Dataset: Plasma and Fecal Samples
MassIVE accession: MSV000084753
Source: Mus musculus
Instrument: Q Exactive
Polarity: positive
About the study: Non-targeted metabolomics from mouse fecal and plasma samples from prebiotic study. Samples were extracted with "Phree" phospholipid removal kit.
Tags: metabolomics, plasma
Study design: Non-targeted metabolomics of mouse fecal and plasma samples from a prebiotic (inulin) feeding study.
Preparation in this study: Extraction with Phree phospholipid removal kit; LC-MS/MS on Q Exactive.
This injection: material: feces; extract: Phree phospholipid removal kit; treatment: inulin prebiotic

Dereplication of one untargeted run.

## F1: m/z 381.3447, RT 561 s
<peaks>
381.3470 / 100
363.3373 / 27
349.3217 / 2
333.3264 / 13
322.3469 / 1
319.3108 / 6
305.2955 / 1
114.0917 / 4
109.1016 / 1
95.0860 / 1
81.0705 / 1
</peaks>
No confident match or formula.

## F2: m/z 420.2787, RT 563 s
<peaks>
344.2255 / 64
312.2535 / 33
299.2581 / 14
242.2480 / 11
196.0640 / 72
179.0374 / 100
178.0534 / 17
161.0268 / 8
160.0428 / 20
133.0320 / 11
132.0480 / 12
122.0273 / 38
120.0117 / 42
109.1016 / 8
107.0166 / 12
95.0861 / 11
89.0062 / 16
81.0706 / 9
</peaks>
C21H42NO5S+; most likely C21H41NO5S as [M+H]+. No structure assigned. Class: Carboxylic acids and derivatives. (p = 0.93).
Peaks: 81.0706 = C6H9+ | 89.0062 = C3H5OS+ | 95.0861 = C7H11+ | 107.0166 = C3H7O2S+ | 109.1016 = C8H13+ | 120.0117 = C3H6NO2S+ | 122.0273 = C3H8NO2S+ | 132.0480 = C5H10NOS+ | 133.0320 = C5H9O2S+ | 160.0428 = C6H10NO2S+ | 161.0268 = C6H9O3S+ | 178.0534 = C6H12NO3S+ | 179.0374 = C6H11O4S+ | 196.0640 = C6H14NO4S+ | 242.2480 = C15H32NO+ (loss of C6H10O4S) | 299.2581 = C18H35O3+ (loss of C3H7NO2S) | 312.2535 = C18H34NO3+ (loss of C3H8O2S) | 344.2255 = C18H34NO3S+ (loss of C3H8O2)
Structure candidates for C21H41NO5S [M+H]+, most likely first: CCCCCCCCCCCCCCC(=O)NC(CSCC(O)CO)C(=O)O (in silico): 0.23 | none of these: 0.77

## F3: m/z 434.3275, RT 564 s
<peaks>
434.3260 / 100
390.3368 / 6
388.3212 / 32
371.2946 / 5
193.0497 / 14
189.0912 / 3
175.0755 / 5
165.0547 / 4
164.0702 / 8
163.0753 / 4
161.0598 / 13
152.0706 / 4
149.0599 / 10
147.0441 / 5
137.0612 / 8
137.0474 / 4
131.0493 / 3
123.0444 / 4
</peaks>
C26H44NO4+; most likely C26H43NO4 as [M+H]+. No structure assigned. (p = 0.87).
Peaks: 123.0444 = C7H7O2+ | 131.0493 = C9H7O+ | 137.0474 = C7H7NO2+• | 147.0441 = C9H7O2+ | 149.0599 = C9H9O2+ | 152.0706 = C8H10NO2+ | 161.0598 = C10H9O2+ | 163.0753 = C10H11O2+ | 164.0702 = C9H10NO2+ | 165.0547 = C9H9O3+ | 175.0755 = C11H11O2+ | 189.0912 = C12H13O2+ | 193.0497 = C10H9O4+ | 371.2946 = C25H39O2+ (loss of CH5NO2) | 388.3212 = C25H42NO2+ (loss of CH2O2) | 390.3368 = C25H44NO2+ (loss of CO2) | 434.3260 = precursor

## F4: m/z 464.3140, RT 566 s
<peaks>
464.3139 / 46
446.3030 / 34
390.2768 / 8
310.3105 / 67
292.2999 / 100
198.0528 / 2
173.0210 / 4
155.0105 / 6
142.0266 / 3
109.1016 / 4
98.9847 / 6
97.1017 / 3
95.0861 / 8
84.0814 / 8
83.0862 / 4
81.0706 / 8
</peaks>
C23H47NO6P+; most likely C23H46NO6P as [M+H]+. No structure assigned. Class: Glycerophospholipids. (p = 0.96).
Peaks: 81.0706 = C6H9+ | 84.0814 = C5H10N+ | 95.0861 = C7H11+ | 98.9847 = H4O4P+ | 155.0105 = C3H8O5P+ | 292.2999 = C20H38N+ (loss of C3H9O6P) | 310.3105 = C20H40NO+ (loss of C3H7O5P) | 390.2768 = C20H41NO4P+ (loss of C3H6O2) | 446.3030 = C23H45NO5P+ (loss of H2O) | 464.3139 = precursor
Structure candidates for C23H46NO6P [M+H]+, most likely first: CCCCCC=CCC=CCCCCCCCCNCCOP(=O)(O)OCC(O)CO (in silico): 0.13 | none of these: 0.87

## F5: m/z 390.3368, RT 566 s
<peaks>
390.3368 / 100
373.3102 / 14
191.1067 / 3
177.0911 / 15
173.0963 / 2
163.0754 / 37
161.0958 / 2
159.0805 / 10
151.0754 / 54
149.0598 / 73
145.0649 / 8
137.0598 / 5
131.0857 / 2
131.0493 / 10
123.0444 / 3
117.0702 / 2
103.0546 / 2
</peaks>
Composition C25H44NO2+; not identified further. Class: Carboxylic acids and derivatives. (p = 1.00).
Peaks: 123.0444 = C7H7O2+ | 131.0493 = C9H7O+ | 137.0598 = C8H9O2+ | 145.0649 = C10H9O+ | 149.0598 = C9H9O2+ | 151.0754 = C9H11O2+ | 159.0805 = C11H11O+ | 163.0754 = C10H11O2+ | 177.0911 = C11H13O2+ | 373.3102 = C25H41O2+ (loss of NH3) | 390.3368 = precursor

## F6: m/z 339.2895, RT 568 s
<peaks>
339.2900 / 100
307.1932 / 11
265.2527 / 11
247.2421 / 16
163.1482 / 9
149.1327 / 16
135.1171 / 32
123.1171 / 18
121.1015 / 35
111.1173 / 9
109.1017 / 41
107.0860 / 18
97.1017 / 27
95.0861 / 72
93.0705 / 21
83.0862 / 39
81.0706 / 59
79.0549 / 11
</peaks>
C21H39O3+; most likely C21H40O4 as [M+H-H2O]+. No structure assigned. Class: Glycerolipids. (p = 0.96).
Peaks: 79.0549 = C6H7+ | 81.0706 = C6H9+ | 83.0862 = C6H11+ | 93.0705 = C7H9+ | 95.0861 = C7H11+ | 97.1017 = C7H13+ | 107.0860 = C8H11+ | 109.1017 = C8H13+ | 111.1173 = C8H15+ | 121.1015 = C9H13+ | 123.1171 = C9H15+ | 135.1171 = C10H15+ | 149.1327 = C11H17+ (loss of C10H22O3) | 163.1482 = C12H19+ (loss of C9H20O3) | 247.2421 = C18H31+ (loss of C3H8O3) | 265.2527 = C18H33O+ (loss of C3H6O2) | 339.2900 = precursor

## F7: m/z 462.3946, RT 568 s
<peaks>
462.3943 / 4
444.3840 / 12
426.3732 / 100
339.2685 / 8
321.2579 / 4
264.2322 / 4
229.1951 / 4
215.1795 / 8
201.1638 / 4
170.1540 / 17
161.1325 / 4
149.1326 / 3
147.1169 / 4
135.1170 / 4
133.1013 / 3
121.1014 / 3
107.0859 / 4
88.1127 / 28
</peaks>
C29H52NO3+; most likely C29H51NO3 as [M+H]+. No structure assigned. Class: Steroids and steroid derivatives. (p = 0.98).
Peaks: 88.1127 = C5H14N+ | 135.1170 = C10H15+ | 161.1325 = C12H17+ | 170.1540 = C10H20NO+ | 215.1795 = C16H23+ | 426.3732 = C29H48NO+ (loss of 2 H2O) | 444.3840 = C29H50NO2+ (loss of H2O) | 462.3943 = precursor

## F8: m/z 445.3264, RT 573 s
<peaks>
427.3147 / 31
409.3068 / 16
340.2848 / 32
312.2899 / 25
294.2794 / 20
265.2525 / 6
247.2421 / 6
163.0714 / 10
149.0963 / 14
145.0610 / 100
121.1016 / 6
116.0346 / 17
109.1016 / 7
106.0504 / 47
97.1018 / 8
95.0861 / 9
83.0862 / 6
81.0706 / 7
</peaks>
C23H45N2O6+; most likely C23H44N2O6 as [M+H]+. No structure assigned. Class: Carboxylic acids and derivatives. (p = 0.99).
Peaks: 81.0706 = C6H9+ | 83.0862 = C6H11+ | 95.0861 = C7H11+ | 97.1018 = C7H13+ | 106.0504 = C3H8NO3+ | 109.1016 = C8H13+ | 116.0346 = C4H6NO3+ | 121.1016 = C9H13+ | 145.0610 = C5H9N2O3+ | 149.0963 = C10H13O+ | 163.0714 = C5H11N2O4+ | 247.2421 = C18H31+ (loss of C5H14N2O6) | 265.2525 = C18H33O+ (loss of C5H12N2O5) | 294.2794 = C19H36NO+ (loss of C4H9NO5) | 312.2899 = C19H38NO2+ (loss of C4H7NO4) | 340.2848 = C20H38NO3+ (loss of C3H7NO3) | 409.3068 = C23H41N2O4+ (loss of 2 H2O)
Structure candidates for C23H44N2O6 [M+H]+, most likely first: CCCCCCCCCCCCCCCC(O)CC(=O)NCC(=O)NC(CO)C(=O)O (in silico): 0.21 | none of these: 0.79

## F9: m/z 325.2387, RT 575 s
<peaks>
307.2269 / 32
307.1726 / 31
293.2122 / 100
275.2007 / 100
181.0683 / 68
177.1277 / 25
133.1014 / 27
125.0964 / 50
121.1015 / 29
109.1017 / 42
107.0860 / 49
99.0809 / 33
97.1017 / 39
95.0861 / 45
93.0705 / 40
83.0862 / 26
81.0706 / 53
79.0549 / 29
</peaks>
C19H33O4+; most likely C19H32O4 as [M+H]+. No structure assigned. (p = 0.95).
Peaks: 79.0549 = C6H7+ | 81.0706 = C6H9+ | 83.0862 = C6H11+ | 93.0705 = C7H9+ | 95.0861 = C7H11+ | 97.1017 = C7H13+ | 99.0809 = C6H11O+ | 107.0860 = C8H11+ | 109.1017 = C8H13+ | 121.1015 = C9H13+ | 125.0964 = C8H13O+ | 133.1014 = C10H13+ (loss of C9H20O4) | 177.1277 = C12H17O+ (loss of C7H16O3) | 275.2007 = C18H27O2+ (loss of CH6O2) | 293.2122 = C18H29O3+ (loss of CH4O) | 307.2269 = C19H31O3+ (loss of H2O)

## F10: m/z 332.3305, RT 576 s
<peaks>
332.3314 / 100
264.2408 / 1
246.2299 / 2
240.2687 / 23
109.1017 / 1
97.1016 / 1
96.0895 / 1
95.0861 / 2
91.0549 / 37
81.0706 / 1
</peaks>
Benzyl-dimethyl-tetradecylammonium, CCCCCCCCCCCCCC[N+](C)(C)Cc1ccccc1 or a close isomer (C23H42N, [M]+). Class: Benzene and substituted derivatives. (p = 0.96).
Peaks: 91.0549 = C7H7+ | 95.0861 = C7H11+ | 240.2687 = C16H34N+ (loss of C7H8) | 332.3314 = precursor
Structure candidates for C23H42N [M]+, most likely first: Benzyl-dimethyl-tetradecylammonium, CCCCCCCCCCCCCC[N+](C)(C)Cc1ccccc1: 0.96 | none of these: 0.04

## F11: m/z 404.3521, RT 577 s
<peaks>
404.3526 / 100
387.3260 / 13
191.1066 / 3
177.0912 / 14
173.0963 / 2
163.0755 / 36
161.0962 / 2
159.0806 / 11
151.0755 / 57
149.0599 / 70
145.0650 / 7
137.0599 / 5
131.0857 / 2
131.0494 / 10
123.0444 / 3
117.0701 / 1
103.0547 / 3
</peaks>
Composition C26H46NO2+; not identified further. Class: Carboxylic acids and derivatives. (p = 1.00).
Peaks: 123.0444 = C7H7O2+ | 131.0494 = C9H7O+ | 137.0599 = C8H9O2+ | 145.0650 = C10H9O+ | 149.0599 = C9H9O2+ | 151.0755 = C9H11O2+ | 159.0806 = C11H11O+ | 163.0755 = C10H11O2+ | 177.0912 = C11H13O2+ | 191.1066 = C12H15O2+ | 387.3260 = C26H43O2+ (loss of NH3) | 404.3526 = precursor

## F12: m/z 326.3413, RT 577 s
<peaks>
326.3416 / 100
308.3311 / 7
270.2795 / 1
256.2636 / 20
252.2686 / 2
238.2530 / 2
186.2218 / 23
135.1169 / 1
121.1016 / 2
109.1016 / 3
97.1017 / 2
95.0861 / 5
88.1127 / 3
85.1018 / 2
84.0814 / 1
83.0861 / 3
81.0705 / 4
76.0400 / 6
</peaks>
C21H44NO+; most likely C21H43NO as [M+H]+. No structure assigned. (p = 0.84).
Peaks: 81.0705 = C6H9+ | 83.0861 = C6H11+ | 84.0814 = C5H10N+ | 85.1018 = C6H13+ | 88.1127 = C5H14N+ | 95.0861 = C7H11+ | 97.1017 = C7H13+ | 109.1016 = C8H13+ | 121.1016 = C9H13+ | 135.1169 = C10H15+ (loss of C11H29NO) | 186.2218 = C12H28N+ (loss of C9H16O) | 238.2530 = C16H32N+ (loss of C5H12O) | 252.2686 = C17H34N+ (loss of C4H10O) | 256.2636 = C16H34NO+ (loss of C5H10) | 270.2795 = C17H36NO+ (loss of C4H8) | 308.3311 = C21H42N+ (loss of H2O) | 326.3416 = precursor

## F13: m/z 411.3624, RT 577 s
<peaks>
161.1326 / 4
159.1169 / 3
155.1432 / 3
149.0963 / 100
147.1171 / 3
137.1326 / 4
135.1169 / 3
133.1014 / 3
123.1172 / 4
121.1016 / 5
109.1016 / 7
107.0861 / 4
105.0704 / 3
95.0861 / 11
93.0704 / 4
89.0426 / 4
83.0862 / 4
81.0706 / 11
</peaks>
Composition C29H47O+; not identified further. (p = 0.99).
Peaks: 81.0706 = C6H9+ | 95.0861 = C7H11+ | 109.1016 = C8H13+ | 121.1016 = C9H13+ | 149.0963 = C10H13O+

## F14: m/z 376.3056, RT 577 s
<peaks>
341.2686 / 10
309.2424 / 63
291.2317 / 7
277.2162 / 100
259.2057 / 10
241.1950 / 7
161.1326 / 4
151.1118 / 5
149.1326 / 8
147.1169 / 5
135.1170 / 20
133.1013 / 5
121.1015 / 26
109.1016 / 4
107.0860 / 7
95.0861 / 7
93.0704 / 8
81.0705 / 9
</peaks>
C20H42NO5+; most likely C20H38O5 as [M+NH4]+. No structure assigned. Class: Fatty Acyls. (p = 0.98).
Peaks: 81.0705 = C6H9+ | 93.0704 = C7H9+ | 95.0861 = C7H11+ | 107.0860 = C8H11+ | 109.1016 = C8H13+ | 121.1015 = C9H13+ | 133.1013 = C10H13+ | 135.1170 = C10H15+ | 147.1169 = C11H15+ | 149.1326 = C11H17+ | 151.1118 = C10H15O+ | 161.1326 = C12H17+ | 259.2057 = C18H27O+ (loss of C2H15NO4) | 277.2162 = C18H29O2+ (loss of C2H13NO3) | 291.2317 = C19H31O2+ (loss of CH11NO3) | 309.2424 = C19H33O3+ (loss of CH9NO2) | 341.2686 = C20H37O4+ (loss of H2O + NH3)

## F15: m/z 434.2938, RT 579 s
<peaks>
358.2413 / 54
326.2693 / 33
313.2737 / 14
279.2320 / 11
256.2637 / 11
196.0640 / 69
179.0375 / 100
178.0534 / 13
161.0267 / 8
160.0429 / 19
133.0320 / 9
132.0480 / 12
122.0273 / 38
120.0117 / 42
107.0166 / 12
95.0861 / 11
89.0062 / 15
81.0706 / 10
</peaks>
C22H44NO5S+; most likely C22H43NO5S as [M+H]+. No structure assigned. Class: Carboxylic acids and derivatives. (p = 0.98).
Peaks: 81.0706 = C6H9+ | 89.0062 = C3H5OS+ | 95.0861 = C7H11+ | 107.0166 = C3H7O2S+ | 120.0117 = C3H6NO2S+ | 122.0273 = C3H8NO2S+ | 132.0480 = C5H10NOS+ | 133.0320 = C5H9O2S+ | 160.0429 = C6H10NO2S+ | 161.0267 = C6H9O3S+ | 178.0534 = C6H12NO3S+ | 179.0375 = C6H11O4S+ | 196.0640 = C6H14NO4S+ | 256.2637 = C16H34NO+ (loss of C6H10O4S) | 279.2320 = C18H31O2+ (loss of C4H13NO3S) | 313.2737 = C19H37O3+ (loss of C3H7NO2S) | 326.2693 = C19H36NO3+ (loss of C3H8O2S) | 358.2413 = C19H36NO3S+ (loss of C3H8O2)
Structure candidates for C22H43NO5S [M+H]+, most likely first: CCCCCCCCCCCCCCCC(=O)NC(CSCC(O)CO)C(=O)O: 0.50 | CCCCCCCCCCCCCCCC(=O)NC(CSC(CO)CO)C(=O)O: 0.09 | none of these: 0.41

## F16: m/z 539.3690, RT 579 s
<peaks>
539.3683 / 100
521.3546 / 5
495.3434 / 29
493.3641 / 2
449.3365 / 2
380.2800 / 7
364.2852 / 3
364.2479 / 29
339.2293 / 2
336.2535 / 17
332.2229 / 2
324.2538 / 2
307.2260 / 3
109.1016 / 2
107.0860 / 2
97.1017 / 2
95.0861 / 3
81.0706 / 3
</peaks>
Level 4: C29H50N2O7 | [M+H]+.
Peaks: 81.0706 = C6H9+ | 95.0861 = C7H11+ | 97.1017 = C7H13+ | 107.0860 = C8H11+ | 109.1016 = C8H13+ | 307.2260 = C19H31O3+ | 324.2538 = C19H34NO3+ | 332.2229 = C20H30NO3+ | 336.2535 = C20H34NO3+ | 339.2293 = C18H31N2O4+ | 364.2479 = C21H34NO4+ (loss of C8H17NO3) | 364.2852 = C22H38NO3+ (loss of C7H13NO4) | 380.2800 = C22H38NO4+ (loss of C7H13NO3) | 493.3641 = C28H49N2O5+ (loss of CH2O2) | 495.3434 = C27H47N2O6+ (loss of C2H4O) | 539.3683 = precursor

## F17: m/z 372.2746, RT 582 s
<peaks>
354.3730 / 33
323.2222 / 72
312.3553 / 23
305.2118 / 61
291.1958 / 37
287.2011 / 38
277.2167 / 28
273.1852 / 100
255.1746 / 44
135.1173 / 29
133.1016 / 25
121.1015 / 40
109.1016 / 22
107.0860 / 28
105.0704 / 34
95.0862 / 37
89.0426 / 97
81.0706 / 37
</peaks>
C20H38NO5+; most likely C20H34O5 as [M+NH4]+. No structure assigned. (p = 0.97).
Peaks: 81.0706 = C6H9+ | 95.0862 = C7H11+ | 105.0704 = C8H9+ | 107.0860 = C8H11+ | 109.1016 = C8H13+ | 121.1015 = C9H13+ | 133.1016 = C10H13+ | 135.1173 = C10H15+ | 255.1746 = C18H23O+ (loss of C2H15NO4) | 273.1852 = C18H25O2+ (loss of C2H13NO3) | 277.2167 = C18H29O2+ (loss of C2H9NO3) | 287.2011 = C19H27O2+ (loss of CH11NO3) | 291.1958 = C18H27O3+ (loss of C2H11NO2) | 305.2118 = C19H29O3+ (loss of CH9NO2) | 323.2222 = C19H31O4+ (loss of CH7NO)

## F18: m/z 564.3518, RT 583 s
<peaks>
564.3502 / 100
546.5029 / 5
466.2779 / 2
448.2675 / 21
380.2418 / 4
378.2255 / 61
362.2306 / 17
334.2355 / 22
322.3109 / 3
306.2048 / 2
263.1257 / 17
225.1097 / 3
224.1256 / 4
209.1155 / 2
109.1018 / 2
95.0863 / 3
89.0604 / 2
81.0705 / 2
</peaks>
Not annotated.

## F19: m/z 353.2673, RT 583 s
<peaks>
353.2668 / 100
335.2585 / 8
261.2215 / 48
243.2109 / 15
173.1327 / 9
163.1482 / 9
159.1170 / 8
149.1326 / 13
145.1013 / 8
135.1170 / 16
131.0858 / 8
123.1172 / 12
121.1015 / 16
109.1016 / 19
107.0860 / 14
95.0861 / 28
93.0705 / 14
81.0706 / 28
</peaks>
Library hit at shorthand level: MG 18:3 | C21H36O4 | [M+H]+. Compound class: monoacylglycerol.
Peaks: 81.0706 = C6H9+ | 93.0705 = C7H9+ | 95.0861 = C7H11+ | 107.0860 = C8H11+ | 109.1016 = C8H13+ | 121.1015 = C9H13+ | 123.1172 = C9H15+ | 131.0858 = C10H11+ | 135.1170 = C10H15+ | 145.1013 = C11H13+ | 149.1326 = C11H17+ | 159.1170 = C12H15+ (loss of C9H22O4) | 163.1482 = C12H19+ (loss of C9H18O4) | 173.1327 = C13H17+ (loss of C8H20O4) | 243.2109 = C18H27+ (loss of C3H10O4) | 261.2215 = C18H29O+ (loss of C3H8O3) | 335.2585 = C21H35O3+ (loss of H2O) | 353.2668 = precursor

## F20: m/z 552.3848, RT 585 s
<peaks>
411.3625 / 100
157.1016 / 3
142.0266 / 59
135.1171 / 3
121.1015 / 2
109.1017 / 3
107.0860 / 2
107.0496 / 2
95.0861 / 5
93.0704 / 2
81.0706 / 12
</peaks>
No confident match or formula.

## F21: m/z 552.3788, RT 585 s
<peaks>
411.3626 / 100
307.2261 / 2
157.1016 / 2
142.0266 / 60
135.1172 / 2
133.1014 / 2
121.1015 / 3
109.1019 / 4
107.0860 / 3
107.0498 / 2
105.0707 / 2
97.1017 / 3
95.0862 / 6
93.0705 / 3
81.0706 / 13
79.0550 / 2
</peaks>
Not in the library, but it fragments like a known compound (CCC(CCC(C)C1CCC2C3CC=C4CC(OP(=O)(O)OCCN)CCC4(C)C3CCC12C)C(C)C) offset by +13.9793 = +O -H2. Likely C31H54NO5P, observed as [M+H]+. The link is tentative.
Peaks: 79.0550 = C6H7+ | 81.0706 = C6H9+ | 93.0705 = C7H9+ | 95.0862 = C7H11+ | 97.1017 = C7H13+ | 105.0707 = C8H9+ | 107.0498 = C7H7O+ | 107.0860 = C8H11+ | 109.1019 = C8H13+ | 121.1015 = C9H13+ | 133.1014 = C10H13+ | 135.1172 = C10H15+ | 142.0266 = C2H9NO4P+ | 411.3626 = C29H47O+ (loss of C2H8NO4P)

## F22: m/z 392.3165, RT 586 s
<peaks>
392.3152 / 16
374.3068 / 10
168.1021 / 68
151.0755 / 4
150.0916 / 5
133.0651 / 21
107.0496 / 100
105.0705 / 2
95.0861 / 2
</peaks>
C24H42NO3+; most likely C24H41NO3 as [M+H]+. No structure assigned. Class: Benzene and substituted derivatives. (p = 0.99).
Peaks: 107.0496 = C7H7O+ | 133.0651 = C9H9O+ | 150.0916 = C9H12NO+ | 151.0755 = C9H11O2+ | 168.1021 = C9H14NO2+ | 374.3068 = C24H40NO2+ (loss of H2O) | 392.3152 = precursor
Structure candidates for C24H41NO3 [M+H]+, most likely first: CCCCCCCCCCCCCCC(=O)NC(CO)Cc1ccc(O)cc1 (in silico): 0.16 | none of these: 0.84

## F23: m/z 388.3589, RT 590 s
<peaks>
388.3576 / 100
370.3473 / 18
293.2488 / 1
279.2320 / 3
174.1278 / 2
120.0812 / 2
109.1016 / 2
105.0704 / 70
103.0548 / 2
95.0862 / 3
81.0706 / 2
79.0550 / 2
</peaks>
C26H46NO+; most likely C26H45NO as [M+H]+. No structure assigned. (p = 0.87).
Peaks: 105.0704 = C8H9+ | 370.3473 = C26H44N+ (loss of H2O) | 388.3576 = precursor

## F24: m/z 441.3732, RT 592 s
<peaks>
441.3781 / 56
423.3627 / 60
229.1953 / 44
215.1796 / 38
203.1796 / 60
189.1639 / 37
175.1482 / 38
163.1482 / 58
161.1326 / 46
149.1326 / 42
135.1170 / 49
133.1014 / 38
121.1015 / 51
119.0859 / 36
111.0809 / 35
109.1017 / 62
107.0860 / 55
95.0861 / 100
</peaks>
[M+H]+, C30H48O2, CC12CCC(O)C(C)(CO)C1CCC1(C)C2CC=C2C3CC(C)(C)C=CC3(C)CCC21C, Soyaspongenol C [level 2].
Peaks: 95.0861 = C7H11+ | 107.0860 = C8H11+ | 109.1017 = C8H13+ | 111.0809 = C7H11O+ | 119.0859 = C9H11+ | 121.1015 = C9H13+ | 133.1014 = C10H13+ | 135.1170 = C10H15+ | 149.1326 = C11H17+ | 161.1326 = C12H17+ | 163.1482 = C12H19+ | 175.1482 = C13H19+ | 189.1639 = C14H21+ | 203.1796 = C15H23+ | 215.1796 = C16H23+ | 229.1953 = C17H25+ | 423.3627 = C30H47O+ (loss of H2O) | 441.3781 = precursor

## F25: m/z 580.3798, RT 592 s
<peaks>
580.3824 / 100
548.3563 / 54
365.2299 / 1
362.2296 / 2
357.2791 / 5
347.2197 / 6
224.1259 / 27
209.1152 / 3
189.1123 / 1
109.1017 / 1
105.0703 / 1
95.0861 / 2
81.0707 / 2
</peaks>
Unassigned.

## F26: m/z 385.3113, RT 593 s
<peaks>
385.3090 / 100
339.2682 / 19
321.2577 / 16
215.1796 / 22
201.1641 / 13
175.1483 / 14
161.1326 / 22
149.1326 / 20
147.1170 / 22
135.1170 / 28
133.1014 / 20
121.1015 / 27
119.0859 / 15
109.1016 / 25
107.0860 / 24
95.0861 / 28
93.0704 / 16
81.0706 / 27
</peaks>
Composition C26H41O2+; not identified further. Class: Steroids and steroid derivatives. (p = 1.00).
Peaks: 81.0706 = C6H9+ | 93.0704 = C7H9+ | 95.0861 = C7H11+ | 107.0860 = C8H11+ | 109.1016 = C8H13+ | 119.0859 = C9H11+ | 121.1015 = C9H13+ | 133.1014 = C10H13+ | 135.1170 = C10H15+ | 147.1170 = C11H15+ | 149.1326 = C11H17+ | 161.1326 = C12H17+ | 175.1483 = C13H19+ | 201.1641 = C15H21+ (loss of C11H20O2) | 215.1796 = C16H23+ (loss of C10H18O2) | 321.2577 = C24H33+ (loss of C2H8O2) | 339.2682 = C24H35O+ (loss of C2H6O) | 385.3090 = precursor

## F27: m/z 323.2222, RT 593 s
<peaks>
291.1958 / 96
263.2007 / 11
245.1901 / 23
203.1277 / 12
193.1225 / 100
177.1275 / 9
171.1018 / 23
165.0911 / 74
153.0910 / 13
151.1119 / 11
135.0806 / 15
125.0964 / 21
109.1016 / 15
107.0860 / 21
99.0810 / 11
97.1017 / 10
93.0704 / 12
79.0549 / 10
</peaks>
C19H31O4+; most likely C19H30O4 as [M+H]+. No structure assigned. (p = 0.97).
Peaks: 79.0549 = C6H7+ | 93.0704 = C7H9+ | 97.1017 = C7H13+ | 99.0810 = C6H11O+ | 107.0860 = C8H11+ | 109.1016 = C8H13+ | 125.0964 = C8H13O+ (loss of C11H18O3) | 135.0806 = C9H11O+ (loss of C10H20O3) | 151.1119 = C10H15O+ (loss of C9H16O3) | 153.0910 = C9H13O2+ (loss of C10H18O2) | 165.0911 = C10H13O2+ (loss of C9H18O2) | 171.1018 = C9H15O3+ (loss of C10H16O) | 177.1275 = C12H17O+ (loss of C7H14O3) | 193.1225 = C12H17O2+ (loss of C7H14O2) | 203.1277 = C10H19O4+ (loss of C9H12) | 245.1901 = C17H25O+ (loss of C2H6O3) | 263.2007 = C17H27O2+ (loss of C2H4O2) | 291.1958 = C18H27O3+ (loss of CH4O)

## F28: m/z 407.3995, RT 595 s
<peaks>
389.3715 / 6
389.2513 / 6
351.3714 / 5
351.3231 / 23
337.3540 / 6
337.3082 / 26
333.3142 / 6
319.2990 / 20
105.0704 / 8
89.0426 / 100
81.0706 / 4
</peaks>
No annotation.

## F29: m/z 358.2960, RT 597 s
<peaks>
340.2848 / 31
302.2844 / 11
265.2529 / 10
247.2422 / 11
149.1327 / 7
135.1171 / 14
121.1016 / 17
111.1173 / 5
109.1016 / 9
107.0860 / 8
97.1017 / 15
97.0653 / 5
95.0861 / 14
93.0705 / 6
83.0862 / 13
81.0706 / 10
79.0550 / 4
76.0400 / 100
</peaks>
Composition C20H40NO4+; not identified further. (p = 1.00).
Peaks: 76.0400 = C2H6NO2+ | 81.0706 = C6H9+ | 83.0862 = C6H11+ | 93.0705 = C7H9+ | 95.0861 = C7H11+ | 97.0653 = C6H9O+ | 97.1017 = C7H13+ | 107.0860 = C8H11+ | 109.1016 = C8H13+ | 111.1173 = C8H15+ | 121.1016 = C9H13+ | 135.1171 = C10H15+ | 149.1327 = C11H17+ | 247.2422 = C18H31+ (loss of C2H9NO4) | 265.2529 = C18H33O+ (loss of C2H7NO3) | 340.2848 = C20H38NO3+ (loss of H2O)
